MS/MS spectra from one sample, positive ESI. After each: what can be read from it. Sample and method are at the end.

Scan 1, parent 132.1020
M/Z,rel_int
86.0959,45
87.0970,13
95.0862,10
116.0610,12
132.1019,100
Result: C6H14NO2+; most likely C6H13NO2 as [M+H]+. No structure assigned. Likely class: Carboxylic acids and derivatives. RT 2.8 min.
Assigned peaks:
  m/z 132.1019 C6H14NO2+ (precursor)
  m/z 86.0959 C5H12N+ loss of CH2O2
Possible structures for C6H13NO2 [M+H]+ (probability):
  Leucine, CC(C)CC(N)C(=O)O (26%)
  Isoleucine, CCC(C)C(N)C(=O)O (3%)
  none of these (71%)

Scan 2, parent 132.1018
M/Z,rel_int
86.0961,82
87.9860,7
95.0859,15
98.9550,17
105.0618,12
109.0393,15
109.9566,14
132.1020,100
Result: C6H14NO2+; most likely C6H13NO2 as [M+H]+. No structure assigned. Likely class: Carboxylic acids and derivatives. RT 2.9 min.
Assigned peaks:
  m/z 132.1020 C6H14NO2+ (precursor)
  m/z 86.0961 C5H12N+ loss of CH2O2
Possible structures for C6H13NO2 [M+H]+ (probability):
  Isoleucine, CCC(C)C(N)C(=O)O (13%)
  Leucine, CC(C)CC(N)C(=O)O (5%)
  none of these (82%)

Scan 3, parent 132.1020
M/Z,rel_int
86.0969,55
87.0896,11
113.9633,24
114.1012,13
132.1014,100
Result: C6H14NO2+; most likely C6H13NO2 as [M+H]+. No structure assigned. Likely class: Carboxylic acids and derivatives. RT 3.2 min.
Assigned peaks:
  m/z 132.1014 C6H14NO2+ (precursor)
  m/z 86.0969 C5H12N+ loss of CH2O2
Possible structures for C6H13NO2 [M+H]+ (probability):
  Isoleucine, CCC(C)C(N)C(=O)O (24%)
  Leucine, CC(C)CC(N)C(=O)O (4%)
  none of these (72%)

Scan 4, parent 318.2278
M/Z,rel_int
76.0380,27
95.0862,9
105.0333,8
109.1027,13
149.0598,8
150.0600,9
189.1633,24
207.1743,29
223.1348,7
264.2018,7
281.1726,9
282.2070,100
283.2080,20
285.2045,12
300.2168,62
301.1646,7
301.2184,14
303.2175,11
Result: C16H32NO5+; most likely C16H31NO5 as [M+H]+. No structure assigned. Likely class: Carboxylic acids and derivatives. RT 3.4 min.
Assigned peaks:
  m/z 300.2168 C16H30NO4+ loss of H2O
  m/z 282.2070 C16H28NO3+ loss of 2 H2O
  m/z 207.1743 C14H23O+ loss of C2H9NO4
  m/z 189.1633 C14H21+ loss of C2H11NO5
  m/z 149.0598 C9H9O2+ loss of C7H23NO3
  m/z 105.0333 C7H5O+
  m/z 95.0862 C7H11+

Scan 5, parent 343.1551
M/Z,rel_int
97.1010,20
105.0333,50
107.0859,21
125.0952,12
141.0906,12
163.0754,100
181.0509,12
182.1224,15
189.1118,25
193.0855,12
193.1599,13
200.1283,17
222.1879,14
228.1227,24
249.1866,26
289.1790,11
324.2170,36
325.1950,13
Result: C20H23O5+; most likely C20H22O5 as [M+H]+. No structure assigned. RT 4.5 min.
Assigned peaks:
  m/z 193.0855 C11H13O3+ loss of C9H10O2
  m/z 189.1118 C9H17O4+ loss of C11H6O
  m/z 163.0754 C10H11O2+ loss of C10H12O3
  m/z 141.0906 C8H13O2+
  m/z 125.0952 C8H13O+
  m/z 107.0859 C8H11+
  m/z 105.0333 C7H5O+
  m/z 97.1010 C7H13+
Possible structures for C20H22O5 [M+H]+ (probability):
  Di(propylene glycol) dibenzoate, CC(COCC(C)OC(=O)c1ccccc1)OC(=O)c1ccccc1 (21%)
  2-(2-benzoyloxypropoxy)propyl benzoate, CC(COC(=O)c1ccccc1)OCC(C)OC(=O)c1ccccc1 (20%)
  3-(3-benzoyloxypropoxy)propyl benzoate, O=C(OCCCOCCCOC(=O)c1ccccc1)c1ccccc1 (15%)
  none of these (44%)

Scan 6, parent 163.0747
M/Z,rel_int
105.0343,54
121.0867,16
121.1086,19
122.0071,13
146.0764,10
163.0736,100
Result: No confident match or formula. RT 7.3 min.

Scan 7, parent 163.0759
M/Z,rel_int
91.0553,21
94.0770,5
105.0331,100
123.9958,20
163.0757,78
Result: C10H11O2+; most likely C10H10O2 as [M+H]+. No structure assigned. RT 7.6 min.
Assigned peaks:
  m/z 163.0757 C10H11O2+ (precursor)
  m/z 105.0331 C7H5O+ loss of C3H6O
Possible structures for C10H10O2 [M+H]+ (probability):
  Benzoylacetone, CC(=O)CC(=O)c1ccccc1 (25%)
  Allyl benzoate, C=CCOC(=O)c1ccccc1 (20%)
  1-(7-methoxycyclohepta-1,3,4,6-tetraen-1-yl)ethanone, COC1=CC=C=CC=C1C(C)=O (13%)
  none of these (42%)

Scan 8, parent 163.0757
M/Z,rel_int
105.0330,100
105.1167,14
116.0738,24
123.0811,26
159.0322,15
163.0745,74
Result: The ion is C10H11O2+. May be an in-source fragment. RT 7.9 min.
Assigned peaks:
  m/z 163.0745 C10H11O2+ (precursor)
  m/z 105.0330 C7H5O+ loss of C3H6O

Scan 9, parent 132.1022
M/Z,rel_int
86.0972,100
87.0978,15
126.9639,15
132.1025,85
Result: C6H14NO2+; most likely C6H13NO2 as [M+H]+. No structure assigned. Likely class: Carboxylic acids and derivatives. RT 8.3 min.
Assigned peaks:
  m/z 132.1025 C6H14NO2+ (precursor)
  m/z 86.0972 C5H12N+ loss of CH2O2
Possible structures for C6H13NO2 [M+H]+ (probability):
  Leucine, CC(C)CC(N)C(=O)O (26%)
  none of these (74%)

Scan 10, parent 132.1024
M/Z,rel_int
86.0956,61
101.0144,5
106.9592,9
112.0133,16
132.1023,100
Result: C6H14NO2+; most likely C6H13NO2 as [M+H]+. No structure assigned. Likely class: Carboxylic acids and derivatives. RT 9.5 min.
Assigned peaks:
  m/z 132.1023 C6H14NO2+ (precursor)
  m/z 86.0956 C5H12N+ loss of CH2O2
Possible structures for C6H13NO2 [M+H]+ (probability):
  Isoleucine, CCC(C)C(N)C(=O)O (26%)
  Leucine, CC(C)CC(N)C(=O)O (5%)
  none of these (69%)

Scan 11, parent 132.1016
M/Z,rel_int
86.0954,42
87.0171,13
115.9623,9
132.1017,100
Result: C6H14NO2+; most likely C6H13NO2 as [M+H]+. No structure assigned. Likely class: Carboxylic acids and derivatives. RT 9.6 min.
Assigned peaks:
  m/z 132.1017 C6H14NO2+ (precursor)
  m/z 86.0954 C5H12N+ loss of CH2O2
Possible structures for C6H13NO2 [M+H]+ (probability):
  Isoleucine, CCC(C)C(N)C(=O)O (26%)
  Leucine, CC(C)CC(N)C(=O)O (4%)
  none of these (70%)

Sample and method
Organism: Homo sapiens
Mass spectrometer: maXis
Preparation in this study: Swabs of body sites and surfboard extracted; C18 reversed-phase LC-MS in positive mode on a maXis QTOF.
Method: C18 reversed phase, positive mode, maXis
Material: skin swab: Ear
Project: Surferbiome Ireland
Tags: surfer, american gut
